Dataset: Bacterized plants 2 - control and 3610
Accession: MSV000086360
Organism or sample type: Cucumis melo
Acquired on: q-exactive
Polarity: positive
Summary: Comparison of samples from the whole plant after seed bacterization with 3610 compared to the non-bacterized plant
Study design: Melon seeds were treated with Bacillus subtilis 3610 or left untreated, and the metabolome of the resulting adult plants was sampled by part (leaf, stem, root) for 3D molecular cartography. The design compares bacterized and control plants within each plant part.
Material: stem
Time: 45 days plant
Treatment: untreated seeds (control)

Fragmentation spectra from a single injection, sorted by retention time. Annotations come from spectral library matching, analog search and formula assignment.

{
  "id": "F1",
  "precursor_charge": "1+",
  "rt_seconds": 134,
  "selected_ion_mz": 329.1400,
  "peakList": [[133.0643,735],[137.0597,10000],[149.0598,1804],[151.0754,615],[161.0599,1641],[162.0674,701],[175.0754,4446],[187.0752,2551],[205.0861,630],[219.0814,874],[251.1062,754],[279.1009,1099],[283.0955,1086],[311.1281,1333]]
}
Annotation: Ion formula C19H21O5+; adduct and structure open.
Peak assignments: 311.1281 C19H19O4+; 283.0955 C17H15O4+; 279.1009 C18H15O3+; 251.1062 C17H15O2+; 219.0814 C16H11O+; 205.0861 C12H13O3+; 187.0752 C12H11O2+; 175.0754 C11H11O2+; 161.0599 C10H9O2+; 151.0754 C9H11O2+; 149.0598 C9H9O2+; 137.0597 C8H9O2+; 133.0643 C9H9O+

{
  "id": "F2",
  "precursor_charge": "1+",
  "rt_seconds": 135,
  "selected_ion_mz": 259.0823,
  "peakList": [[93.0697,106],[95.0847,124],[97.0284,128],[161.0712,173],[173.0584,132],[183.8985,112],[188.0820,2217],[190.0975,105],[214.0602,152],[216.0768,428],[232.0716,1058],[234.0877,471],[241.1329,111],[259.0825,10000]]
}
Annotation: C12H11N4O3+; most likely C12H10N4O3 as [M+H]+. No structure assigned. Likely class: Pteridines and derivatives.
Peak assignments: 259.0825 precursor; 232.0716 C11H10N3O3+; 216.0768 C11H10N3O2+; 214.0602 C11H8N3O2+; 188.0820 C10H10N3O+; 161.0712 C9H9N2O+; 97.0284 C5H5O2+
Structure candidates for C12H10N4O3 [M+H]+, most likely first: 12% 8-methoxy-7-methyl-1H-benzo[g]pteridine-2,4-dione, COc1cc2nc3[nH]c(=O)[nH]c(=O)c3nc2cc1C; 7% Cc1cc2[nH]c3nc(=O)[nH]c(=O)c-3nc2c(O)c1C (in silico); 81% other

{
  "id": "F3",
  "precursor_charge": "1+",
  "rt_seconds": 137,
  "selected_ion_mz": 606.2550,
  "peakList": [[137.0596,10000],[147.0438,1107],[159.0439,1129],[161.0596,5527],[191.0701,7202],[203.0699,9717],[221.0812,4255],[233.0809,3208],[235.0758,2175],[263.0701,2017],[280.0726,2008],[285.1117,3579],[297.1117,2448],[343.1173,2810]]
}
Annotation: C30H40NO12+; most likely C30H36O12 as [M+NH4]+. No structure assigned.
Peak assignments: 343.1173 C19H19O6+; 297.1117 C18H17O4+; 285.1117 C17H17O4+; 280.0726 C17H12O4+•; 263.0701 C17H11O3+; 235.0758 C16H11O2+; 233.0809 C13H13O4+; 221.0812 C12H13O4+; 203.0699 C12H11O3+; 191.0701 C11H11O3+; 161.0596 C10H9O2+; 159.0439 C10H7O2+; 147.0438 C9H7O2+; 137.0596 C8H9O2+

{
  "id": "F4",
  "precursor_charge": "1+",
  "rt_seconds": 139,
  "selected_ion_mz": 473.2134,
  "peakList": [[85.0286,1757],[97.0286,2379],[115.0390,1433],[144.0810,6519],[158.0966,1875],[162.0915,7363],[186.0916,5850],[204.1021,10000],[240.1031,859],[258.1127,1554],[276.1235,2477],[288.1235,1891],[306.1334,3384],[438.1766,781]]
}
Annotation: C21H33N2O10+; most likely C21H29NO10 as [M+NH4]+. No structure assigned.
Peak assignments: 438.1766 C21H28NO9+; 306.1334 C16H20NO5+; 276.1235 C15H18NO4+; 258.1127 C15H16NO3+; 240.1031 C15H14NO2+; 204.1021 C12H14NO2+; 186.0916 C12H12NO+; 162.0915 C10H12NO+; 158.0966 C11H12N+; 144.0810 C10H10N+; 115.0390 C5H7O3+; 97.0286 C5H5O2+; 85.0286 C4H5O2+

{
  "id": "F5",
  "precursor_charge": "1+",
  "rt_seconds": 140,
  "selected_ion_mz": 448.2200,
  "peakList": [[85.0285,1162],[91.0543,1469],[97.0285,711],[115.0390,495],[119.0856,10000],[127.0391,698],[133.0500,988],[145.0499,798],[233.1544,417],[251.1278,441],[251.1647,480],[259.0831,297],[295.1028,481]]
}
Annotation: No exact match. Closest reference: Rosarin, OCC1OC(OCC2OC(OCC=Cc3ccccc3)C(O)C(O)C2O)C(O)C1O ([M+NH4]+ 446.2021), shifted by +2.0157 (+H2). (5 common, 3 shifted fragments) Formula C20H30O10, [M+NH4]+. The formula is firmer than the structure.
Peak assignments: 251.1278 C14H19O4+; 145.0499 C6H9O4+; 133.0500 C5H9O4+; 127.0391 C6H7O3+; 119.0856 C9H11+; 97.0285 C5H5O2+; 91.0543 C7H7+; 85.0285 C4H5O2+

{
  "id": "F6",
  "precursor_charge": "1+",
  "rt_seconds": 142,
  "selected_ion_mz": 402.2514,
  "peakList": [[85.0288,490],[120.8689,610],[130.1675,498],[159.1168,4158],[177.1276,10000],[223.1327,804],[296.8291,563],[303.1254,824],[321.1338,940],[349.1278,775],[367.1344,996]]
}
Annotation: Unknown.

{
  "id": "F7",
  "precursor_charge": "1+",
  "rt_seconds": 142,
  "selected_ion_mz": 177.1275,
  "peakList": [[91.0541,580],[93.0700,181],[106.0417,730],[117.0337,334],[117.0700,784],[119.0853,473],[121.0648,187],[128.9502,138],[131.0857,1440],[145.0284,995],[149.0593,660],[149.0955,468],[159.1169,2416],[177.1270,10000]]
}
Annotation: Ion formula C12H17O+; adduct and structure open.
Peak assignments: 177.1270 precursor; 159.1169 C12H15+; 149.0955 C10H13O+; 131.0857 C10H11+; 121.0648 C8H9O+; 119.0853 C9H11+; 117.0700 C9H9+; 106.0417 C7H6O+•; 93.0700 C7H9+; 91.0541 C7H7+

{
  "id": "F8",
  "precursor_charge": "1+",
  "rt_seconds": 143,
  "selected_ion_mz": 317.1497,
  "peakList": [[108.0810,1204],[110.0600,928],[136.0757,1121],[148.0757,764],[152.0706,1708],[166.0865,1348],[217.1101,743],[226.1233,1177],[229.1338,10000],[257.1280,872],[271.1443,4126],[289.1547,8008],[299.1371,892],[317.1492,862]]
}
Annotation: Ion formula C17H21N2O4+; adduct and structure open.
Peak assignments: 317.1492 precursor; 289.1547 C16H21N2O3+; 271.1443 C16H19N2O2+; 257.1280 C15H17N2O2+; 229.1338 C14H17N2O+; 226.1233 C15H16NO+; 166.0865 C9H12NO2+; 152.0706 C8H10NO2+; 148.0757 C9H10NO+; 136.0757 C8H10NO+; 110.0600 C6H8NO+; 108.0810 C7H10N+

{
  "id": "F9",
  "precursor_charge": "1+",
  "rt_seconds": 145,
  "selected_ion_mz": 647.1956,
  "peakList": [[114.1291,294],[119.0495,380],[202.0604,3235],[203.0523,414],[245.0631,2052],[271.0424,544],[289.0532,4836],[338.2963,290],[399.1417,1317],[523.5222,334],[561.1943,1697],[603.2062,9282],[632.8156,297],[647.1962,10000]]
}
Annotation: C29H36NaO15+; most likely C29H36O15 as [M+Na]+. No structure assigned.
Peak assignments: 647.1962 precursor; 603.2062 C28H36NaO13+; 561.1943 C26H34NaO12+; 399.1417 C20H24NaO7+; 289.0532 C9H14NaO9+; 271.0424 C9H12NaO8+; 245.0631 C8H14NaO7+; 203.0523 C6H12NaO6+; 202.0604 C10H11NaO3+•; 119.0495 C8H7O+
Structure candidates for C29H36O15 [M+Na]+, most likely first: 17% COc1cc(C(OC2OC(COC(=O)CC(=O)O)C(O)C(O)C2O)C(CO)Oc2ccc(C=CCO)cc2OC)ccc1O (in silico); 83% other

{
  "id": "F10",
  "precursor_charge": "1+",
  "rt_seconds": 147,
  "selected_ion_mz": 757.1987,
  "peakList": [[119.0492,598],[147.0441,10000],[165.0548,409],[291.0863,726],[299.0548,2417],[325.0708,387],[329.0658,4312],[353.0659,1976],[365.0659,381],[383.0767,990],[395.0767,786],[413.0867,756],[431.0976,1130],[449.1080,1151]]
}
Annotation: [M+H]+ of C36H36O18. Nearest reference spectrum Isoorientin-2''-O-(6'''-(E)-P-coumaroyl)-glucoside, C1(c2c(O)cc3oc(-c4ccc(O)c(O)c4)cc(=O)c3c2O)OC(CO)C(O)C(O)C1OC1OC(COC(=O)C=Cc2ccc(O)cc2)C(O)C(O)C1O; the fit is partial, so an isomer is as likely.
Peak assignments: 449.1080 C21H21O11+; 413.0867 C21H17O9+; 383.0767 C20H15O8+; 353.0659 C19H13O7+; 329.0658 C17H13O7+; 299.0548 C16H11O6+; 291.0863 C15H15O6+; 165.0548 C9H9O3+; 147.0441 C9H7O2+

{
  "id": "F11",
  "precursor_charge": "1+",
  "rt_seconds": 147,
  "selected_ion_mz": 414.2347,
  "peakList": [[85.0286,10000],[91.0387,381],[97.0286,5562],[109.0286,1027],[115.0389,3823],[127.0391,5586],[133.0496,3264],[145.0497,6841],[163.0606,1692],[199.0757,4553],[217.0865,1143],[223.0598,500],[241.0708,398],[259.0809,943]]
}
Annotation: C17H36NO10+; most likely C17H32O10 as [M+NH4]+. No structure assigned.
Peak assignments: 223.0598 C11H11O5+; 217.0865 C13H13O3+; 199.0757 C13H11O2+; 163.0606 C6H11O5+; 145.0497 C6H9O4+; 133.0496 C5H9O4+; 127.0391 C6H7O3+; 115.0389 C5H7O3+; 109.0286 C6H5O2+; 97.0286 C5H5O2+; 85.0286 C4H5O2+

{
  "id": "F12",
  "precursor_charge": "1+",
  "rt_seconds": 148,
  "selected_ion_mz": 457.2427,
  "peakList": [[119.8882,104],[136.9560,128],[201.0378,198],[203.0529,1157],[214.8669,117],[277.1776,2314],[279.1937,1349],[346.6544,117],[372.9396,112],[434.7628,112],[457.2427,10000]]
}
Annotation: C21H38NaO9+; most likely C21H38O9 as [M+Na]+. No structure assigned.
Peak assignments: 457.2427 precursor; 279.1937 C15H28NaO3+; 277.1776 C15H26NaO3+; 203.0529 C6H12NaO6+; 201.0378 C6H10NaO6+

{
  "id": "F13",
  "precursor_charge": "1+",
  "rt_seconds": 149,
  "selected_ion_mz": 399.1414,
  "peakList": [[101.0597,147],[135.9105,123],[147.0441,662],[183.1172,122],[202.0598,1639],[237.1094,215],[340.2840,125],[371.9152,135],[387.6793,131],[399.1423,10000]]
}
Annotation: C20H24NaO7+; most likely C20H24O7 as [M+Na]+. No structure assigned.
Peak assignments: 399.1423 precursor; 237.1094 C11H18NaO4+; 202.0598 C10H11NaO3+•; 183.1172 C14H15+; 147.0441 C9H7O2+; 101.0597 C5H9O2+
Structure candidates for C20H24O7 [M+Na]+, most likely first: 43% COc1cc(C(O)C(CO)Oc2ccc(C=CCO)cc2OC)ccc1O; 57% other

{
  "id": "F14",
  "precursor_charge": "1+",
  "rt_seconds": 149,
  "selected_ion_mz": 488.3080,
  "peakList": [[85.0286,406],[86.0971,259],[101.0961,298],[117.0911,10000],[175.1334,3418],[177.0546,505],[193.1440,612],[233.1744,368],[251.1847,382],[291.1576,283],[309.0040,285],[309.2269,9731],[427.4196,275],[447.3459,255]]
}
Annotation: C21H46NO11+; most likely C21H42O11 as [M+NH4]+. No structure assigned.
Peak assignments: 309.2269 C15H33O6+; 193.1440 C9H21O4+; 177.0546 C10H9O3+; 175.1334 C9H19O3+; 117.0911 C6H13O2+; 85.0286 C4H5O2+
Structure candidates for C21H42O11 [M+NH4]+, most likely first: 9% CC(O)COC(C)COC(C)COC(C)COC(C)COC1OC(CO)C(O)C(O)C1O (in silico); 9% CC(CO)OCC(C)OCC(C)OCC(C)OCC(C)OC1OC(CO)C(O)C(O)C1O (in silico); 82% other

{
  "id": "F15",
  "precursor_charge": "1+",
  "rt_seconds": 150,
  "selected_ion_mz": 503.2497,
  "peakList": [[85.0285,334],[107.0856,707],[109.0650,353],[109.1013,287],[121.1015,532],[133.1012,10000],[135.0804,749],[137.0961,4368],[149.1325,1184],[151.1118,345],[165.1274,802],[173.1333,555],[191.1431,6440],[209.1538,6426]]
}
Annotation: Ion formula C24H39O11+; adduct and structure open. Likely class: Fatty Acyls.
Peak assignments: 209.1538 C13H21O2+; 191.1431 C13H19O+; 173.1333 C13H17+; 165.1274 C11H17O+; 149.1325 C11H17+; 137.0961 C9H13O+; 135.0804 C9H11O+; 133.1012 C10H13+; 121.1015 C9H13+; 107.0856 C8H11+

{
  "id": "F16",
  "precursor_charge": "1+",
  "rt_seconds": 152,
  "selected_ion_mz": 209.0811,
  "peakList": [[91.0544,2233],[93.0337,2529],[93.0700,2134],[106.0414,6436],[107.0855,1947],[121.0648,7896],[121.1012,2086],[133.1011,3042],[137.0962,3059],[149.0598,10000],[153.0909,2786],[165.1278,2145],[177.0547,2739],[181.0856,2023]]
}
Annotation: Ion formula C11H13O4+; adduct and structure open.
Peak assignments: 181.0856 C10H13O3+; 177.0547 C10H9O3+; 153.0909 C9H13O2+; 149.0598 C9H9O2+; 137.0962 C9H13O+; 121.1012 C9H13+; 121.0648 C8H9O+; 107.0855 C8H11+; 106.0414 C7H6O+•; 93.0700 C7H9+; 93.0337 C6H5O+; 91.0544 C7H7+

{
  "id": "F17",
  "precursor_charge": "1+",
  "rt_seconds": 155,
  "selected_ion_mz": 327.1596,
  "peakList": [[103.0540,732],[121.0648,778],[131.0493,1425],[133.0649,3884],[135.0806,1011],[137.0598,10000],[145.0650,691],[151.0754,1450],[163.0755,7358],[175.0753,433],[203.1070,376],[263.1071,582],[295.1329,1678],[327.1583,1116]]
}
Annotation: Ion formula C20H23O4+; adduct and structure open.
Peak assignments: 327.1583 precursor; 295.1329 C19H19O3+; 263.1071 C18H15O2+; 175.0753 C11H11O2+; 163.0755 C10H11O2+; 151.0754 C9H11O2+; 145.0650 C10H9O+; 137.0598 C8H9O2+; 135.0806 C9H11O+; 133.0649 C9H9O+; 131.0493 C9H7O+; 121.0648 C8H9O+; 103.0540 C8H7+

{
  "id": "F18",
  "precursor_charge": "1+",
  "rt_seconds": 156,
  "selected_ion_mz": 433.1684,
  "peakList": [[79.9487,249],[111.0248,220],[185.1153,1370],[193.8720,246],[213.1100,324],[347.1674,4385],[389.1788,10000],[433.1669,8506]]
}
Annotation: C17H30NaO11+; most likely C17H30O11 as [M+Na]+. No structure assigned.
Peak assignments: 433.1669 precursor; 389.1788 C16H30NaO9+; 347.1674 C14H28NaO8+; 185.1153 C8H18NaO3+

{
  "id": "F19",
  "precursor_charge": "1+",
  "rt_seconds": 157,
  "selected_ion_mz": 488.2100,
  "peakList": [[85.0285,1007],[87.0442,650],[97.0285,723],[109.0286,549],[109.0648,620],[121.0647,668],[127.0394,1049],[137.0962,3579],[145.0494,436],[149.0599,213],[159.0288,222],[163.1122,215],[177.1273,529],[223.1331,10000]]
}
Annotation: C22H34NO11+; most likely C22H30O11 as [M+NH4]+. No structure assigned.
Peak assignments: 223.1331 C13H19O3+; 177.1273 C12H17O+; 145.0494 C6H9O4+; 137.0962 C9H13O+; 127.0394 C6H7O3+; 121.0647 C8H9O+; 109.0648 C7H9O+; 109.0286 C6H5O2+; 97.0285 C5H5O2+; 87.0442 C4H7O2+; 85.0285 C4H5O2+

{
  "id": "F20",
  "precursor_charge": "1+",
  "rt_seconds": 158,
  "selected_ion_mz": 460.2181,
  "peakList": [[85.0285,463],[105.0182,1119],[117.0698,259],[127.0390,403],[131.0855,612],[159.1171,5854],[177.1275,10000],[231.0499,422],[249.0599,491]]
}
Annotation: Level 4: C21H30O10 | [M+NH4]+.
Peak assignments: 249.0599 C9H13O8+; 231.0499 C9H11O7+; 177.1275 C12H17O+; 159.1171 C12H15+; 131.0855 C10H11+; 127.0390 C6H7O3+; 105.0182 C3H5O4+; 85.0285 C4H5O2+
